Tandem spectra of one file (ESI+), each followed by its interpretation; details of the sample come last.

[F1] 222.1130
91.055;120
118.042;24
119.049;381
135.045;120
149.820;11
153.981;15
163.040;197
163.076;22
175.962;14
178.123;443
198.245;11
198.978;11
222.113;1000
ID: The ion is C12H16NO3+. Estimated probability 1.00. tR 0.5 min.
Peaks: 91.055 C7H7+ | 119.049 C8H7O+ | 135.045 C8H7O2+ | 163.040 C9H7O3+ | 163.076 C10H11O2+ | 178.123 C11H16NO+ | 222.113 precursor

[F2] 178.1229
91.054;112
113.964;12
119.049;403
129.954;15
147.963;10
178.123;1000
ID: The ion is C11H16NO+. Estimated probability 1.00. tR 0.5 min.
Peaks: 91.054 C7H7+ | 119.049 C8H7O+ | 178.123 precursor

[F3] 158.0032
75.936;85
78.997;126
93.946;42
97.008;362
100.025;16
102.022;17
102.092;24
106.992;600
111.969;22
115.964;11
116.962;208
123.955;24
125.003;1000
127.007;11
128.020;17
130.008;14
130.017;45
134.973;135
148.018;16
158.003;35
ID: Unassigned. tR 0.5 min.

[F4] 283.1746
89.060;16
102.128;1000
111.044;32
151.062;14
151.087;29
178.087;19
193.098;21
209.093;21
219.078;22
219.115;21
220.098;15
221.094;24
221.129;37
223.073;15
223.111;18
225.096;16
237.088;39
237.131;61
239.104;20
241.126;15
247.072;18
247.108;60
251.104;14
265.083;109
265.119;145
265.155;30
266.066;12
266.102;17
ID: No annotation. tR 0.7 min.

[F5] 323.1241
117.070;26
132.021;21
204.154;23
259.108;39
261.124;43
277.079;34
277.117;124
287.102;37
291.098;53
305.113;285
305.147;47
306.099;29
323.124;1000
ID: The ion is C15H19N2O6+. Estimated probability 0.94. tR 0.7 min.
Peaks: 117.070 C9H9+ | 259.108 C14H15N2O3+ | 261.124 C14H17N2O3+ | 287.102 C15H15N2O4+ | 291.098 C14H15N2O5+ | 305.113 C15H17N2O5+ | 306.099 C15H16NO6+ | 323.124 precursor

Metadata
Source given for the study: environmental samples
MS platform: Q-Exactive
Preparation in this study: Dissolved organic matter extracts analysed by untargeted LC-MS/MS on a Q-Exactive instrument.
Material: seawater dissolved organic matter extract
Method: Q-Exactive LC-MS/MS
Dataset: DOM Scripps Pier - 02162016
Accession: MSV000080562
